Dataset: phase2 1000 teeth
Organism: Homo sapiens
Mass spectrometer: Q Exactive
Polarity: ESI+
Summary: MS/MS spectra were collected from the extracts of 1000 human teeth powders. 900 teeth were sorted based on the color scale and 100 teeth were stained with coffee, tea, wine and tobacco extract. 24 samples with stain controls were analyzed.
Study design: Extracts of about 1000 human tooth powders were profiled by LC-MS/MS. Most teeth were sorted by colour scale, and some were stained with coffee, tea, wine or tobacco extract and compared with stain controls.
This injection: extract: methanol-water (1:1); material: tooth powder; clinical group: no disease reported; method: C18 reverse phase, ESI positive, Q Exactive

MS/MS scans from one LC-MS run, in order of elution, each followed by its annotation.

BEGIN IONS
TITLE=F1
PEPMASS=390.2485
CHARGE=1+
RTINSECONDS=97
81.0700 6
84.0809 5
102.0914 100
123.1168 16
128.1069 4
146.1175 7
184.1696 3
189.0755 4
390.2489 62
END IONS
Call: Tentative composition C19H36NO7+.

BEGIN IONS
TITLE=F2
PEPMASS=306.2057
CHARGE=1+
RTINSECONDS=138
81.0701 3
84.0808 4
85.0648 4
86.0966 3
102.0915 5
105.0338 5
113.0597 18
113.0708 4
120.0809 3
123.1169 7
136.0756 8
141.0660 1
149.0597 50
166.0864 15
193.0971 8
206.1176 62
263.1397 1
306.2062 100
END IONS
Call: C18H28NO3+; most likely C18H27NO3 as [M+H]+. No structure assigned. Class: Benzene and substituted derivatives.
Structure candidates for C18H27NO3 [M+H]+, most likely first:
- CC1(C)CC(O)CC(C)(C)N1CCOC(=O)c1ccccc1 (in silico), p=20%
- other, p=80%

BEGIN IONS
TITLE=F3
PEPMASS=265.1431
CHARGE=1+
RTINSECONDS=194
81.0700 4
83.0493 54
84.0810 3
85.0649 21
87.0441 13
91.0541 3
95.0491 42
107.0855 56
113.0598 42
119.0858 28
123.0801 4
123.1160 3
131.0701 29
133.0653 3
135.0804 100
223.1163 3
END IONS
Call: The ion is C15H21O4+.

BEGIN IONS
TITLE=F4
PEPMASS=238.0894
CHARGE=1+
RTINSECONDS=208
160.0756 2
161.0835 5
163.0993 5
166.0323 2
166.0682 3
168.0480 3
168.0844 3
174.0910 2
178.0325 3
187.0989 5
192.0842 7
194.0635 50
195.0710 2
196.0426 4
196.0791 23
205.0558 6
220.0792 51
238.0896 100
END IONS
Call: C12H16NO2S+; most likely C12H15NO2S as [M+H]+. No structure assigned.

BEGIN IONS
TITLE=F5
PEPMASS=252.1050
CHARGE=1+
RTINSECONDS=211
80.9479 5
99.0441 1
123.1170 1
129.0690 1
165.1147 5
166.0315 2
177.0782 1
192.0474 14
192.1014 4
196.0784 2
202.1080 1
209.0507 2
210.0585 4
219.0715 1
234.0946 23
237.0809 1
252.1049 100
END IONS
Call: C13H18NO2S+; most likely C13H17NO2S as [M+H]+. No structure assigned.

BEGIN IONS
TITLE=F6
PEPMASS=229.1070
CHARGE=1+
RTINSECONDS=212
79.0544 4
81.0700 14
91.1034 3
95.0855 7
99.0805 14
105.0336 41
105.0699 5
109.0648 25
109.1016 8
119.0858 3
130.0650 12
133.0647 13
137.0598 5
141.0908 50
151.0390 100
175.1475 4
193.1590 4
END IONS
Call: Tentative composition C11H17O5+.

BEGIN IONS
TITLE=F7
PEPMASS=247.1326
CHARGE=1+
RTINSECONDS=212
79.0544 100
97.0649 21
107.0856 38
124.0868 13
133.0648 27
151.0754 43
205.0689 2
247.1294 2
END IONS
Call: C15H19O3+; most likely C15H18O3 as [M+H]+. No structure assigned. Class: Benzene and substituted derivatives.

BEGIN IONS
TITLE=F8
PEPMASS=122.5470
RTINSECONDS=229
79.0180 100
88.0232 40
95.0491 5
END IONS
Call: Unknown.

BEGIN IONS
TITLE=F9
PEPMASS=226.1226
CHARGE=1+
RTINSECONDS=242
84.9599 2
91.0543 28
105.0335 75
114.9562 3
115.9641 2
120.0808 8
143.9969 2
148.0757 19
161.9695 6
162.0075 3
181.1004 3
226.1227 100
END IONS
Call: C15H16NO+; most likely C15H15NO as [M+H]+. No structure assigned. Class: Benzene and substituted derivatives.
Structure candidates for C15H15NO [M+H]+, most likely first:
- N-benzyl-N-methylbenzamide, CN(Cc1ccccc1)C(=O)c1ccccc1, p=24%
- other, p=76%

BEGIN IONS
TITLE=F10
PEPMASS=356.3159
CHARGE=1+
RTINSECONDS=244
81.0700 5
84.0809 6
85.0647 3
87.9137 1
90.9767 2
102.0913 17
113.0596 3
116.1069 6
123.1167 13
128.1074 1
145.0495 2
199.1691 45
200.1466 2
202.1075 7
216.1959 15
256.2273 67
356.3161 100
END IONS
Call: C21H42NO3+; most likely C21H41NO3 as [M+H]+. No structure assigned. Class: Fatty Acyls.
Structure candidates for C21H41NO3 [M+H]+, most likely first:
- CCCCCCCCCC(=O)OCCN1C(C)(C)CC(O)CC1(C)C (in silico), p=14%
- CC1CC(OCC(O)CN2C(C)(C)CC(O)CC2(C)C)CC(C)(C)C1, p=5%
- other, p=81%

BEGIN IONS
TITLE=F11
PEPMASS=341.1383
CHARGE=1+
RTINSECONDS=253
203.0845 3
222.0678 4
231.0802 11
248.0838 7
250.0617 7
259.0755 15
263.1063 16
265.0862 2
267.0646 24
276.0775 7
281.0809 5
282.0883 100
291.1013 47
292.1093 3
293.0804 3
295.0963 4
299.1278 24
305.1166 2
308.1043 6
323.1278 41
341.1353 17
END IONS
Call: The ion is C20H21O5+.

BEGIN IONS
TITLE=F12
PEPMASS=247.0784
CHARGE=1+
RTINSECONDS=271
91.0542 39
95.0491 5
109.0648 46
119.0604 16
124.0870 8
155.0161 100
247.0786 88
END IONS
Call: The ion is C14H15O2S+. Class: Benzene and substituted derivatives.
